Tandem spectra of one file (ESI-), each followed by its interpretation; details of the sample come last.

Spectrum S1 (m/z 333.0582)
> 50 %: 152.9943 [C3H6O5P-]; 333.0583 [C9H18O11P- (precursor)] | 20–50 %: 241.0107 [C6H10O8P- loss of C3H8O3] | 5–20 %: 78.9575 [O3P-] | ≤ 5 %: 96.9678 [H2O4P-]; 171.0053 [C3H8O6P-]; 259.0206 [C6H12O9P- loss of C3H6O2]
Interpretation: Ion C9H18O11P-, likely [M-H]- of C9H19O11P; structure open. Class: Glycerophospholipids. RT 9.9 min. CE 30.
Structure candidates for C9H19O11P [M-H]-, most likely first: Glycerylphosphoinositol, O=P(O)(OCC(O)CO)OC1C(O)C(O)C(O)C(O)C1O (49%) | O=P(O)(OCC(O)CO)OC1OC(CO)C(O)C(O)C1O (7%) | O=P(O)(OC(CO)CO)OC1C(O)C(O)C(O)C(O)C1O (in silico) (3%) | other (41%)

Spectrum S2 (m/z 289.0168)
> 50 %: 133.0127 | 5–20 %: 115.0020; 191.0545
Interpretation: Unassigned. RT 10.0 min. CE 30.

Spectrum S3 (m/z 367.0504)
> 50 %: 85.0279 [C4H5O2-]; 129.0176 [C5H5O4-]; 193.0342 [C6H9O7-]; 367.0508 [C12H15O13- (precursor)] | 20–50 %: 59.0122 [C2H3O2-]; 71.0123 [C3H3O2-]; 72.9916 [C2HO3-] | 5–20 %: 57.0330 [C3H5O-]; 89.0227 [C3H5O3-]; 101.0227 [C4H5O3-]; 103.0019 [C3H3O4-]; 113.0227 [C5H5O3-] | ≤ 5 %: 173.0068 [C6H5O6-]; 191.0177 [C6H7O7-]
Interpretation: Composition C12H15O13-; not identified further. RT 10.0 min. CE 30.

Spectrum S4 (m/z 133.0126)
> 50 %: 71.0123 [C3H3O2- loss of CH2O3]; 115.0020 [C4H3O4- loss of H2O] | 20–50 %: 133.0128 [C4H5O5- (precursor)] | 5–20 %: 72.9913 [C2HO3- loss of C2H4O2]
Interpretation: Composition C4H5O5-; not identified further. RT 10.0 min. CE 30.

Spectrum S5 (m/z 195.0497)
> 50 %: 75.0072 [C2H3O3-]; 195.0496 [C6H11O7- (precursor)] | 20–50 %: 129.0182 [C5H5O4- loss of CH6O3] | 5–20 %: 59.0122 [C2H3O2-]; 71.0123 [C3H3O2-]; 85.0281 [C4H5O2-]; 87.0073 [C3H3O3-]; 92.9275; 99.0069 [C4H3O3- loss of C2H8O4]; 159.0278; 177.0391 [C6H9O6- loss of H2O] | ≤ 5 %: 99.8581
Interpretation: Level 3: C6H12O7 | [M-H]- | Gluconic acid or isomer | O=C(O)C(O)C(O)C(O)C(O)CO. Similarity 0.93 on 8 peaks. RT 10.0 min. CE 30.

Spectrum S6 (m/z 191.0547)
> 50 %: 191.0547 [C7H11O6- (precursor)] | 5–20 %: 85.0279 [C4H5O2-] | ≤ 5 %: 59.0123 [C2H3O2- acetate or sugar cross-ring ion]; 87.0071 [C3H3O3-]; 93.0331 [C6H5O- loss of CH6O5]; 102.9473; 109.0278 [C6H5O2- loss of CH6O4]; 111.0072; 111.0436 [C6H7O2- loss of CH4O4]; 127.0385 [C6H7O3- loss of CH2O2 + H2O]; 171.0285; 173.0441 [C7H9O5- loss of H2O]
Interpretation: C7H12O6, seen as [M-H]-. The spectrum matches Quinic acid, O=C(O)C1(O)CC(O)C(O)C(O)C1 (MSI level 2). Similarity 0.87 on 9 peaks. RT 10.0 min. CE 30.

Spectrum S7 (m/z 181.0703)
> 50 %: 59.0123 [C2H3O2-]; 71.0123 [C3H3O2-]; 181.0702 [C6H13O6- (precursor)] | 20–50 %: 73.0280 [C3H5O2-]; 89.0229 [C3H5O3- loss of C3H8O3]; 101.0229 [C4H5O3- loss of C2H8O3] | 5–20 %: 85.0279 [C4H5O2- loss of C2H8O4]; 113.0229 [C5H5O3- loss of CH8O3]; 161.0043 | ≤ 5 %: 50.9642; 119.0336 [C4H7O4- loss of C2H6O2]; 155.1524; 163.0598 [C6H11O5- loss of H2O]
Interpretation: Level 3: C6H14O6 | [M-H]- | Mannitol or isomer | OCC(O)C(O)C(O)C(O)CO. Class: Organic oxygen compounds > Organooxygen compounds. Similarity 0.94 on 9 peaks. RT 10.0 min. CE 30.

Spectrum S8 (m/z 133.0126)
> 50 %: 71.0123 [C3H3O2- loss of CH2O3]; 115.0020 [C4H3O4- loss of H2O] | 20–50 %: 133.0127 [C4H5O5- (precursor)] | 5–20 %: 72.9913 [C2HO3- loss of C2H4O2]; 89.0227 [C3H5O3- loss of CO2]
Interpretation: Composition C4H5O5-; not identified further. RT 10.0 min. CE 30.

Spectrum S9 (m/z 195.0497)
> 50 %: 75.0072 [C2H3O3-]; 195.0498 [C6H11O7- (precursor)] | 20–50 %: 129.0178 [C5H5O4- loss of CH6O3] | 5–20 %: 59.0123 [C2H3O2-]; 71.0124 [C3H3O2-]; 87.0073 [C3H3O3-]; 89.0231 [C3H5O3-]; 99.0074 [C4H3O3- loss of C2H8O4]; 159.0285 [C6H7O5- loss of 2 H2O] | ≤ 5 %: 85.0279 [C4H5O2-]; 92.9274
Interpretation: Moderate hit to Gluconic acid, C(O)(CO)C(O)C(O)C(O)C(=O)O; C6H12O7 as [M-H]-. The formula is firmer than the structure. Class: Organic oxygen compounds / Organooxygen compounds. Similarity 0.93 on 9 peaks. RT 10.0 min. CE 30.

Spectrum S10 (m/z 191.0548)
> 50 %: 191.0547 [C7H11O6- (precursor)] | 5–20 %: 85.0279 [C4H5O2-]; 111.0071 | ≤ 5 %: 59.0122 [C2H3O2-]; 71.0121 [C3H3O2-]; 87.0071 [C3H3O3-]; 93.0330 [C6H5O- loss of CH6O5]; 102.9471; 109.0281 [C6H5O2- loss of CH6O4]; 111.0435 [C6H7O2- loss of CH4O4]; 127.0384 [C6H7O3- loss of CH2O2 + H2O]; 129.0177; 146.9369; 171.0288; 173.0439 [C7H9O5- loss of H2O]
Interpretation: Level 3: C7H12O6 | [M-H]- | Quinic acid or isomer | O=C(O)C1(O)CC(O)C(O)C(O)C1. Class: Organic oxygen compounds / Organooxygen compounds. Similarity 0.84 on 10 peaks. RT 10.0 min. CE 30.

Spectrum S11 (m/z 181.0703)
> 50 %: 181.0704 [C6H13O6- (precursor)] | 20–50 %: 59.0123 [C2H3O2-]; 71.0123 [C3H3O2-]; 73.0279 [C3H5O2-]; 89.0229 [C3H5O3- loss of C3H8O3]; 101.0228 [C4H5O3- loss of C2H8O3] | 5–20 %: 85.0280 [C4H5O2- loss of C2H8O4]; 113.0226 [C5H5O3- loss of CH8O3]; 152.9163; 161.0044 | ≤ 5 %: 63.0042; 67.0944; 119.0340 [C4H7O4- loss of C2H6O2]; 136.9826; 163.0601 [C6H11O5- loss of H2O]
Interpretation: Level 3: C6H14O6 | [M-H]- | Mannitol or isomer | OCC(O)C(O)C(O)C(O)CO. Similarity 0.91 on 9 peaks. RT 10.0 min. CE 30.

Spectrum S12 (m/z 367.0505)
> 50 %: 85.0279 [C4H5O2-]; 129.0177 [C5H5O4-]; 193.0341 [C6H9O7-]; 367.0505 [C12H15O13- (precursor)] | 20–50 %: 59.0123 [C2H3O2-]; 72.9916 [C2HO3-]; 113.0228 [C5H5O3-] | 5–20 %: 57.0330 [C3H5O-]; 71.0123 [C3H3O2-]; 89.0227 [C3H5O3-]; 101.0228 [C4H5O3-]; 103.0020 [C3H3O4-]; 111.0072 [C5H3O3-]; 131.0336 [C5H7O4-]; 133.0128 [C4H5O5-]; 173.0079 [C6H5O6-]
Interpretation: Ion C12H15O13-, likely [M-H]- of C12H16O13; structure open. RT 10.1 min. CE 30.

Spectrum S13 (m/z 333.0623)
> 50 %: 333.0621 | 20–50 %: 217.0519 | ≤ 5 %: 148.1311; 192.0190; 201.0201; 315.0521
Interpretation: Not annotated. RT 10.1 min. CE 30.

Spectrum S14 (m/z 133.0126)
> 50 %: 71.0123 [C3H3O2- loss of CH2O3]; 115.0020 [C4H3O4- loss of H2O] | 20–50 %: 133.0130 [C4H5O5- (precursor)] | 5–20 %: 72.9916 [C2HO3- loss of C2H4O2]; 89.0229 [C3H5O3- loss of CO2]
Interpretation: Composition C4H5O5-; not identified further. RT 10.1 min. CE 30.

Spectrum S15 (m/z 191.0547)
> 50 %: 191.0547 [C7H11O6- (precursor)] | 5–20 %: 85.0279 [C4H5O2-] | ≤ 5 %: 59.0122 [C2H3O2- acetate or sugar cross-ring ion]; 71.0123 [C3H3O2-]; 87.0072 [C3H3O3-]; 93.0330 [C6H5O- loss of CH6O5]; 102.9473; 111.0073; 111.0436 [C6H7O2- loss of CH4O4]; 127.0385 [C6H7O3- loss of CH2O2 + H2O]; 171.0296; 173.0440 [C7H9O5- loss of H2O]
Interpretation: C7H12O6, seen as [M-H]-. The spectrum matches Quinic acid, O=C(O)C1(O)CC(O)C(O)C(O)C1 (MSI level 2). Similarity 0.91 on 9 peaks. RT 10.1 min. CE 30.

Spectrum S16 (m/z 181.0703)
> 50 %: 71.0122 [C3H3O2-]; 101.0228 [C4H5O3- loss of C2H8O3]; 181.0703 [C6H13O6- (precursor)] | 20–50 %: 59.0122 [C2H3O2-]; 89.0229 [C3H5O3- loss of C3H8O3] | 5–20 %: 73.0279 [C3H5O2-]; 92.9183; 113.0224 [C5H5O3- loss of CH8O3]; 136.9086; 136.9818; 163.0592 [C6H11O5- loss of H2O] | ≤ 5 %: 85.0277 [C4H5O2- loss of C2H8O4]; 92.9925; 119.0335 [C4H7O4- loss of C2H6O2]; 161.9347
Interpretation: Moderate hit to Mannitol, OCC(O)C(O)C(O)C(O)CO; C6H14O6 as [M-H]-. The formula is firmer than the structure. Class: Organooxygen compounds. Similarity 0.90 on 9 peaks. RT 10.1 min. CE 30.

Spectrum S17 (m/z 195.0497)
> 50 %: 75.0071 [C2H3O3-]; 195.0499 [C6H11O7- (precursor)] | 20–50 %: 129.0177 [C5H5O4- loss of CH6O3] | 5–20 %: 51.9571; 59.0124 [C2H3O2-]; 71.0124 [C3H3O2-]; 74.0812; 85.0282 [C4H5O2-]; 137.9730; 159.0292 [C6H7O5- loss of 2 H2O]; 161.0483; 163.1263
Interpretation: Composition C6H11O7-; not identified further. Class: Organooxygen compounds. RT 10.1 min. CE 30.

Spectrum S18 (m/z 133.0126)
> 50 %: 71.0122 [C3H3O2- loss of CH2O3]; 115.0021 [C4H3O4- loss of H2O] | 20–50 %: 72.9914 [C2HO3- loss of C2H4O2]; 133.0127 [C4H5O5- (precursor)] | 5–20 %: 89.0228 [C3H5O3- loss of CO2]
Interpretation: Composition C4H5O5-; not identified further. RT 10.1 min. CE 30.

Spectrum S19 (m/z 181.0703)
> 50 %: 71.0123 [C3H3O2-]; 101.0228 [C4H5O3- loss of C2H8O3]; 181.0703 [C6H13O6- (precursor)] | 20–50 %: 59.0123 [C2H3O2-]; 89.0229 [C3H5O3- loss of C3H8O3]; 92.9184; 136.9819 | 5–20 %: 73.0280 [C3H5O2-]; 92.9923; 136.9088; 163.0591 [C6H11O5- loss of H2O] | ≤ 5 %: 84.1057; 85.0278 [C4H5O2- loss of C2H8O4]; 113.0225 [C5H5O3- loss of CH8O3]
Interpretation: Tentative: Mannitol (C6H14O6, [M-H]-), OCC(O)C(O)C(O)C(O)CO, or a close isomer. Belongs to Organic oxygen compounds / Organooxygen compounds. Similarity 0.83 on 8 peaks. RT 10.2 min. CE 30.

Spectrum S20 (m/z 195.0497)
> 50 %: 75.0072 [C2H3O3-]; 195.0499 [C6H11O7- (precursor)] | 20–50 %: 129.0175 [C5H5O4- loss of CH6O3] | 5–20 %: 59.0125 [C2H3O2-]; 71.0123 [C3H3O2-]; 87.0069 [C3H3O3-]; 99.0073 [C4H3O3- loss of C2H8O4]; 159.0287; 177.0398 [C6H9O6- loss of H2O] | ≤ 5 %: 121.8884
Interpretation: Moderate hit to Gluconic acid, O=C(O)C(O)C(O)C(O)C(O)CO; C6H12O7 as [M-H]-. The formula is firmer than the structure. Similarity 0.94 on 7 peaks. RT 10.2 min. CE 30.

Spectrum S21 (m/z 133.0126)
> 50 %: 71.0123 [C3H3O2- loss of CH2O3]; 115.0020 [C4H3O4- loss of H2O] | 20–50 %: 133.0127 [C4H5O5- (precursor)] | 5–20 %: 72.9915 [C2HO3- loss of C2H4O2]; 89.0229 [C3H5O3- loss of CO2]
Interpretation: Composition C4H5O5-; not identified further. RT 10.2 min. CE 30.

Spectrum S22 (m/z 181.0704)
> 50 %: 71.0123 [C3H3O2-]; 101.0228 [C4H5O3- loss of C2H8O3]; 181.0704 [C6H13O6- (precursor)] | 20–50 %: 59.0123 [C2H3O2-]; 73.0280 [C3H5O2-]; 89.0228 [C3H5O3- loss of C3H8O3]; 136.9822 | 5–20 %: 85.0280 [C4H5O2- loss of C2H8O4]; 92.9184 | ≤ 5 %: 92.9918; 97.0278; 113.0226 [C5H5O3- loss of CH8O3]; 119.0334 [C4H7O4- loss of C2H6O2]; 136.8703; 163.0601 [C6H11O5- loss of H2O]
Interpretation: C6H14O6, [M-H]-: Mannitol or an isomer (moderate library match). OCC(O)C(O)C(O)C(O)CO. Compound class: Organooxygen compounds. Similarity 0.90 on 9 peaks. RT 10.2 min. CE 30.

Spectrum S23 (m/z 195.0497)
> 50 %: 75.0072 [C2H3O3-]; 195.0498 [C6H11O7- (precursor)] | 20–50 %: 129.0177 [C5H5O4- loss of CH6O3] | 5–20 %: 59.0123 [C2H3O2-]; 85.0278 [C4H5O2-]; 87.0072 [C3H3O3-]; 99.0073 [C4H3O3- loss of C2H8O4]; 159.0287 [C6H7O5- loss of 2 H2O] | ≤ 5 %: 57.0331 [C3H5O-]; 71.0123 [C3H3O2-]
Interpretation: Tentative: Gluconic acid (C6H12O7, [M-H]-), O=C(O)C(O)C(O)C(O)C(O)CO, or a close isomer. Class: Organic oxygen compounds / Organooxygen compounds. RT 10.2 min. CE 30.

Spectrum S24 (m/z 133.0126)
> 50 %: 71.0123 [C3H3O2- loss of CH2O3]; 115.0021 [C4H3O4- loss of H2O] | 20–50 %: 133.0127 [C4H5O5- (precursor)] | 5–20 %: 72.9914 [C2HO3- loss of C2H4O2]; 89.0229 [C3H5O3- loss of CO2]
Interpretation: Composition C4H5O5-; not identified further. RT 10.2 min. CE 30.

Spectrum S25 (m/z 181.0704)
> 50 %: 59.0123 [C2H3O2-]; 71.0123 [C3H3O2-]; 101.0227 [C4H5O3- loss of C2H8O3]; 181.0704 [C6H13O6- (precursor)] | 20–50 %: 73.0279 [C3H5O2-]; 89.0230 [C3H5O3- loss of C3H8O3]; 136.9821 | 5–20 %: 85.0278 [C4H5O2- loss of C2H8O4]; 163.0601 [C6H11O5- loss of H2O] | ≤ 5 %: 92.9183; 113.0236 [C5H5O3- loss of CH8O3]; 119.8599; 136.9085
Interpretation: Tentative: Mannitol (C6H14O6, [M-H]-), OCC(O)C(O)C(O)C(O)CO, or a close isomer. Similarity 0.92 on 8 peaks. RT 10.3 min. CE 30.

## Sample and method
Organism: Homo sapiens
Acquired on: Thermo Q Exactive Plus Orbitrap
Study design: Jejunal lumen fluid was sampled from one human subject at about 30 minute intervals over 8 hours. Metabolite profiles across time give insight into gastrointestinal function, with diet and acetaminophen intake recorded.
Material: jejunum lumen supernatant
Method: HILIC, negative mode
Time: time point 5
This injection: factor: Time point 5
Project: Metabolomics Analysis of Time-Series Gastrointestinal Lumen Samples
